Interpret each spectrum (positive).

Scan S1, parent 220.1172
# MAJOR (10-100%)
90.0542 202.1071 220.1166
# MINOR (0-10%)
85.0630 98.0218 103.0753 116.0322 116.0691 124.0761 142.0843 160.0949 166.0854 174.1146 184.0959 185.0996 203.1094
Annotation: [M+H]+, C9H17NO5, CC(C)(CO)C(O)C(=O)NCCC(=O)O, pantothenic acid [level 2]. Compound class: Organic oxygen compounds / Organooxygen compounds. Retention time: 97 s.
Assigned peaks: 220.1166: C9H18NO5+ precursor | 202.1071: C9H16NO4+ (H2O lost) | 184.0959: C9H14NO3+ (2 H2O lost) | 166.0854: C9H12NO2+ (3 H2O lost) | 103.0753: C5H11O2+ from *C(O)C(C)(C)CO | 90.0542: C3H8NO2+ (C6H10O3 lost)

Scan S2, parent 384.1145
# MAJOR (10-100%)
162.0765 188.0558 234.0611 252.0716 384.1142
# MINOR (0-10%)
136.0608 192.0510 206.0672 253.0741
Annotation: Level 2: S-N6-succinyladenosine | C14H17N5O8 | [M+H]+ | O=C(O)CC(Nc1ncnc2c1ncn2C1OC(CO)C(O)C1O)C(=O)O. Class: Nucleosides, nucleotides, and analogues > Purine nucleosides. Retention time: 97 s.
Assigned peaks: 384.1142: C14H18N5O8+ precursor | 252.0716: C9H10N5O4+ from *n1cnc2c(NC(CC(=O)O)C(=O)O)ncnc21 | 234.0611: C9H8N5O3+ (C5H10O5 lost) | 192.0510: C7H6N5O2+ (C7H12O6 lost) | 188.0558: C8H6N5O+ (C6H12O7 lost) | 162.0765: C7H8N5+ | 136.0608: C5H6N5+ protonated adenine

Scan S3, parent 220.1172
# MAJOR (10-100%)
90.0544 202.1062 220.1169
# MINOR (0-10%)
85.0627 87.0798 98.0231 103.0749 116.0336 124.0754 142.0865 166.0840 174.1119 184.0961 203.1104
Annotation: pantothenic acid, C9H17NO5, [M+H]+, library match (level 2). SMILES CC(C)(CO)C(O)C(=O)NCCC(=O)O. Belongs to Organooxygen compounds. Retention time: 98 s.
Assigned peaks: 220.1169: C9H18NO5+ precursor | 202.1062: C9H16NO4+ (H2O lost) | 184.0961: C9H14NO3+ (2 H2O lost) | 174.1119: C8H16NO3+ (CH2O2 lost) | 142.0865: C7H12NO2+ (C2H6O3 lost) | 124.0754: C7H10NO+ (C2H8O4 lost) | 116.0336: C4H6NO3+ from *C(=O)NCCC(=O)O | 103.0749: C5H11O2+ from *C(O)C(C)(C)CO | 98.0231: C4H4NO2+ (C5H14O3 lost) | 90.0544: C3H8NO2+ (C6H10O3 lost) | 87.0798: C5H11O+ (C4H7NO4 lost)

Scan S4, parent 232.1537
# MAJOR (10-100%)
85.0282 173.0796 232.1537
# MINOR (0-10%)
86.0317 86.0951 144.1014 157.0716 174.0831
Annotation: C11H21NO4, seen as [M+H]+: CAR 4:0. Compound class: acylcarnitine. Retention time: 101 s.
Assigned peaks: 232.1537: C11H22NO4+ precursor | 173.0796: C8H13O4+ (C3H9N lost) | 144.1014: C7H14NO2+ (C4H8O2 lost) | 85.0282: C4H5O2+ (C7H17NO2 lost)

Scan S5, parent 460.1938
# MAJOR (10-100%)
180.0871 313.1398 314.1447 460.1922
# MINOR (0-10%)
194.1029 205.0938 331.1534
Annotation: [M+H]+ of C20H25N7O6: 5-methyltetrahydrofolic acid, CN1c2c(nc(N)[nH]c2=O)NCC1CNc1ccc(C(=O)NC(CCC(=O)O)C(=O)O)cc1. Likely class: Pteridines and derivatives. Retention time: 102 s.
Ranked candidates for C20H25N7O6 [M+H]+: 0.94 5-methyltetrahydrofolic acid, CN1c2c(nc(N)[nH]c2=O)NCC1CNc1ccc(C(=O)NC(CCC(=O)O)C(=O)O)cc1 | 0.06 other
Assigned peaks: 460.1922: C20H26N7O6+ precursor | 313.1398: C15H17N6O2+ from *C(=O)c1ccc(NCC2CNc3nc(N)[nH]c(=O)c3N2C)cc1 | 194.1029: C8H12N5O+ from *CC1CNc2nc(N)[nH]c(=O)c2N1C | 180.0871: C7H10N5O+ from *C1CNc2nc(N)[nH]c(=O)c2N1C

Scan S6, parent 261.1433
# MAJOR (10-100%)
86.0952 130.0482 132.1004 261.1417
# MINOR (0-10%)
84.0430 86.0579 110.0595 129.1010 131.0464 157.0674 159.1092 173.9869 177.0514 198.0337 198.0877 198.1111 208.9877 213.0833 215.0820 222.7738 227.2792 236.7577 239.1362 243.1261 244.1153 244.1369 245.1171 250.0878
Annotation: C11H21N2O5+; most likely C11H20N2O5 as [M+H]+. No structure assigned. Likely class: Carboxylic acids and derivatives. Retention time: 105 s.
Ranked candidates for C11H20N2O5 [M+H]+: 0.45 gamma-Glutamylleucine, CC(C)CC(NC(=O)CCC(N)C(=O)O)C(=O)O | 0.24 gamma-Glu-Ile, CCC(C)C(NC(=O)CCC(N)C(=O)O)C(=O)O | 0.05 2-[[(4S)-4-amino-4-carboxybutanoyl]amino]hexanoic acid, CCCCC(NC(=O)CCC(N)C(=O)O)C(=O)O | 0.26 other
Assigned peaks: 261.1417: C11H21N2O5+ precursor | 198.1111: C10H16NO3+ (CH5NO2 lost) | 132.1004: C6H14NO2+ (C5H7NO3 lost) | 129.1010: C6H13N2O+ (C5H8O4 lost) | 110.0595: C6H8NO+ (C5H13NO4 lost) | 86.0952: C5H12N+ (C6H9NO5 lost) | 84.0430: C4H6NO+ (C7H15NO4 lost)

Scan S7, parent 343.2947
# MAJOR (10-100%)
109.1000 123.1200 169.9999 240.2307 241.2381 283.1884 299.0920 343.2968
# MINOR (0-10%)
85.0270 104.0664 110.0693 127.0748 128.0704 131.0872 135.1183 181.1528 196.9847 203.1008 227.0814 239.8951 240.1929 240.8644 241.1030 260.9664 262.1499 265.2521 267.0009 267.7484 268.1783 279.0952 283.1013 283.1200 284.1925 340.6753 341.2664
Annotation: Composition C19H39N2O3+; not identified further. Likely class: Carboxylic acids and derivatives. Retention time: 182 s.
Assigned peaks: 343.2968: C19H39N2O3+ precursor | 265.2521: C18H33O+ (CH6N2O2 lost) | 240.2307: C15H30NO+ (C4H9NO2 lost) | 128.0704: C6H10NO2+ | 127.0748: C7H11O2+ | 109.1000: C8H13+

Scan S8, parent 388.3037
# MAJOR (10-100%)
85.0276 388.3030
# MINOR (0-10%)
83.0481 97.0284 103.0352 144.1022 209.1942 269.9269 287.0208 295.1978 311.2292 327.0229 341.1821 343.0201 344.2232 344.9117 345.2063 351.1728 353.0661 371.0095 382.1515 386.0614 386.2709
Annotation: Level 3: CAR 14:0;O | C21H41NO5 | [M+H]+. The places of the oxygens and of any double bond are not determined. Retention time: 193 s.
Assigned peaks: 388.3030: C21H42NO5+ precursor | 97.0284: C5H5O2+ | 85.0276: C4H5O2+ | 83.0481: C5H7O+

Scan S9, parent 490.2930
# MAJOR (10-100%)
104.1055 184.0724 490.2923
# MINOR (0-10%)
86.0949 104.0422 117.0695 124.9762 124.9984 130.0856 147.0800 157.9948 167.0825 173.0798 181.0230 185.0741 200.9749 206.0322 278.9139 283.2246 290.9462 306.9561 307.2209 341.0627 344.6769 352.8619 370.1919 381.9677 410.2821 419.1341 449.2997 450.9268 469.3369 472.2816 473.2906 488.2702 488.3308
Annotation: Fragments are those of a lysophosphatidylcholine. Mass fits LPC 16:3, C24H44NO7P, as [M+H]+. Retention time: 198 s.
Assigned peaks: 490.2923: C24H45NO7P+ precursor | 472.2816: C24H43NO6P+ (H2O lost) | 184.0724: C5H15NO4P+ | 147.0800: C10H11O+ | 124.9984: C2H6O4P+ | 104.1055: C5H14NO+

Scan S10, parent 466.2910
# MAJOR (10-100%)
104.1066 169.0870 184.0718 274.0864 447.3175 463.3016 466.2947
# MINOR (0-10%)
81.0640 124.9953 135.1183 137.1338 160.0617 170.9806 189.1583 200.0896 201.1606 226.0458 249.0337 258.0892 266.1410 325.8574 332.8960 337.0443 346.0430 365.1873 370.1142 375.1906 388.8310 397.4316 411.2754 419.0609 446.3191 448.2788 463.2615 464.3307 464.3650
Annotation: lysophosphatidylcholine; LPC 14:1; C22H44NO7P; [M+H]+. Retention time: 199 s.
Assigned peaks: 466.2947: C22H45NO7P+ precursor | 448.2788: C22H43NO6P+ (H2O lost) | 226.0458: C6H13NO6P+ | 184.0718: C5H15NO4P+ | 169.0870: C12H11N+• | 104.1066: C5H14NO+

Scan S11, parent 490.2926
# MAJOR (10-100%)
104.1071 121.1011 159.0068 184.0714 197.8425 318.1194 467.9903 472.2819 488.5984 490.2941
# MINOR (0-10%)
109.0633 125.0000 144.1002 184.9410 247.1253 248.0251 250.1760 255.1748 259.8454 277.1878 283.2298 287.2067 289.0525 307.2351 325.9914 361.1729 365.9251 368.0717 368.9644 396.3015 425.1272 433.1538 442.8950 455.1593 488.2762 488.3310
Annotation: LPC 16:3, C24H44NO7P, [M+H]+; lysophosphatidylcholine by its class-specific fragments. Double-bond position and branching are not determined. Retention time: 200 s.
Assigned peaks: 490.2941: C24H45NO7P+ precursor | 472.2819: C24H43NO6P+ (H2O lost) | 318.1194: C14H23O6P+• | 184.0714: C5H15NO4P+ | 125.0000: C2H6O4P+ | 121.1011: C9H13+ | 109.0633: C7H9O+ | 104.1071: C5H14NO+

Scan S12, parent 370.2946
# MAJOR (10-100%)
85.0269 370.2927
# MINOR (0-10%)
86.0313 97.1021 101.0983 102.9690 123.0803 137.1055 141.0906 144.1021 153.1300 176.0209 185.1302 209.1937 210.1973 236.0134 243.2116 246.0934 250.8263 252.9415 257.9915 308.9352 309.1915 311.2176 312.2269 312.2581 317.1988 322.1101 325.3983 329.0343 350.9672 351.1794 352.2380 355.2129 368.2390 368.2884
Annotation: Lipid: CAR 14:1 (C21H39NO4, [M+H]+). Retention time: 207 s.
Assigned peaks: 370.2927: C21H40NO4+ precursor | 144.1021: C7H14NO2+ | 141.0906: C8H13O2+ | 123.0803: C8H11O+

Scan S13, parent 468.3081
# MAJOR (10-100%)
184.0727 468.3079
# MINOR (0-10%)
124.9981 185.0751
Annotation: Composition C22H47NO7P+; not identified further. Likely class: Glycerophospholipids. Retention time: 208 s.
Assigned peaks: 468.3079: C22H47NO7P+ precursor | 184.0727: C5H15NO4P+

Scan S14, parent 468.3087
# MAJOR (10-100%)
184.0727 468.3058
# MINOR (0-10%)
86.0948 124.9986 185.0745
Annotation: Composition C22H47NO7P+; not identified further. Likely class: Glycerophospholipids. Retention time: 209 s.
Assigned peaks: 468.3058: C22H47NO7P+ precursor | 184.0727: C5H15NO4P+ | 124.9986: C2H6O4P+

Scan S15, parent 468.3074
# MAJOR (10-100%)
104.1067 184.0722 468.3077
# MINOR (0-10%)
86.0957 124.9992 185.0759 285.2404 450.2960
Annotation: LPC 14:0, C22H46NO7P, [M+H]+; lysophosphatidylcholine by its class-specific fragments. Retention time: 214 s.
Assigned peaks: 468.3077: C22H47NO7P+ precursor | 450.2960: C22H45NO6P+ (H2O lost) | 285.2404: C17H33O3+ (C5H14NO4P lost) | 184.0722: C5H15NO4P+ | 124.9992: C2H6O4P+ | 104.1067: C5H14NO+

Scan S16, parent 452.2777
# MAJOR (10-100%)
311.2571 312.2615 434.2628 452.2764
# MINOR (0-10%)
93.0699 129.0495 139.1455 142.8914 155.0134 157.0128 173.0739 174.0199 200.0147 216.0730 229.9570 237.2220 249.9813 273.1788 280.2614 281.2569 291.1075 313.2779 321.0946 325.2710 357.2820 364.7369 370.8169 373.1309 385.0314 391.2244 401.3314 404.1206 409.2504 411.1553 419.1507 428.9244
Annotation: Lipid: LPE 16:1 (C21H42NO7P, [M+H]+). Retention time: 225 s.
Assigned peaks: 452.2764: C21H43NO7P+ precursor | 434.2628: C21H41NO6P+ (H2O lost) | 391.2244: C19H36O6P+ (C2H7NO lost) | 311.2571: C19H35O3+ (C2H8NO4P lost) | 93.0699: C7H9+

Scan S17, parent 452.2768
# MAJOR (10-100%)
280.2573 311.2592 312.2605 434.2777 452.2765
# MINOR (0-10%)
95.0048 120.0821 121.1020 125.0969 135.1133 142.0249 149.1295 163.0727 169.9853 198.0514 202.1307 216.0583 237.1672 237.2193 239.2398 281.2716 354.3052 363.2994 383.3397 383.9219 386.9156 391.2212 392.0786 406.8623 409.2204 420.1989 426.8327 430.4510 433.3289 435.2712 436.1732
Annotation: LPE 16:1, C21H42NO7P, [M+H]+; lysophosphatidylethanolamine by its class-specific fragments. Retention time: 226 s.
Assigned peaks: 452.2765: C21H43NO7P+ precursor | 391.2212: C19H36O6P+ (C2H7NO lost) | 237.2193: C16H29O+ | 198.0514: C5H13NO5P+ | 142.0249: C2H9NO4P+

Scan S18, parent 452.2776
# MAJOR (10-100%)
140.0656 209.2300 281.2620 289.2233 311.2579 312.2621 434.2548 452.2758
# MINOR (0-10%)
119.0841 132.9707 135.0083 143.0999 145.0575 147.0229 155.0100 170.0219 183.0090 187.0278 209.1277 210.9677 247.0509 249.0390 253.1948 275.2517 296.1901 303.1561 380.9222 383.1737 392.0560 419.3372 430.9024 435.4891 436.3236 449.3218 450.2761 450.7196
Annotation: [M+H]+ of LPE 16:1, C21H42NO7P (rule-based lipid annotation). Retention time: 230 s.
Assigned peaks: 452.2758: C21H43NO7P+ precursor | 311.2579: C19H35O3+ (C2H8NO4P lost) | 303.1561: C11H28O7P+ (C10H15N lost) | 253.1948: C19H25+ (C2H18NO7P lost) | 155.0100: C3H8O5P+ | 119.0841: C9H11+

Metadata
Sample origin: Mus musculus
MS platform: maXis
Health: autism spectrum disorder model
Dataset: CalTech murine model autism study 1st set
MassIVE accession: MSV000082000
